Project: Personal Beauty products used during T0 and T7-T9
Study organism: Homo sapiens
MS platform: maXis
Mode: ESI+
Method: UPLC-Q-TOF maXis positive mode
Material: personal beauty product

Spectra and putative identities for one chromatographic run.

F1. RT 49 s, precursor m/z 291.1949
79.054=16 C6H7+ / 127.950=14
133.069=18 / 161.060=73 C10H9O2+
162.069=18 / 179.014=16
179.069=100 C10H11O3+ / 180.010=18
180.075=23 / 249.187=18 C16H25O2+ (C2H2O lost)
-> C18H27O3+; most likely C18H26O3 as [M+H]+. No structure assigned. Confidence 0.90.
Candidates for C18H26O3 [M+H]+, with the chance of each: Octinoxate, CCCCC(CC)COC(=O)C=Cc1ccc(OC)cc1 0.43 | octyl 3-(4-methoxyphenyl)prop-2-enoate, CCCCCCCCOC(=O)C=Cc1ccc(OC)cc1 0.03 | octan-3-yl 3-(4-methoxyphenyl)prop-2-enoate, CCCCCC(CC)OC(=O)C=Cc1ccc(OC)cc1 0.03 | not listed 0.51

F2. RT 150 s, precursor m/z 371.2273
89.061=28 C4H9O2+ / 133.086=65 C6H13O3+
134.093=12 / 177.112=31 C8H17O4+
178.116=11 / 221.143=12
309.198=8 / 315.107=8
327.207=11 / 371.228=100 precursor
-> The ion is C16H35O9+. Confidence 0.95.

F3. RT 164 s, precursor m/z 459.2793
89.059=27 C4H9O2+ / 133.087=72 C6H13O3+
175.096=11 C8H15O4+ / 177.112=28 C8H17O4+
221.139=25 C10H21O5+ / 265.168=13
353.218=9 C16H33O8+ / 371.226=12 C16H35O9+ (C4H8O2 lost)
415.252=8 C18H39O10+ (C2H4O lost) / 459.280=100 precursor
-> Level 3: C20H42O11 | [M+H]+ | decaethylene glycol or isomer | OCCOCCOCCOCCOCCOCCOCCOCCOCCOCCO. Compound class: Organic oxygen compounds > Organooxygen compounds.

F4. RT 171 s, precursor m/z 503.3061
89.060=41 C4H9O2+ / 133.086=76 C6H13O3+
177.112=60 C8H17O4+ / 221.139=18 C10H21O5+
265.164=15 C12H25O6+ / 283.175=7 C12H27O7+
309.188=8 / 327.201=8 C14H31O8+
459.283=9 C20H43O11+ (C2H4O lost) / 503.306=100 precursor
-> Level 3: C22H46O12 | [M+H]+ | undecaethylene glycol or isomer | OCCOCCOCCOCCOCCOCCOCCOCCOCCOCCOCCO. Belongs to Organooxygen compounds.

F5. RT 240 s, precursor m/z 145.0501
85.028=60 C4H5O2+ (C2H4O2 lost) / 97.028=100 C5H5O2+ (CH4O2 lost)
99.043=25 C5H7O2+ (CH2O2 lost) / 103.043=18
104.044=23 / 109.030=30
115.037=22 / 118.061=17
127.038=43 C6H7O3+ (H2O lost) / 145.047=23
-> The ion is C6H9O4+. Confidence 1.00.
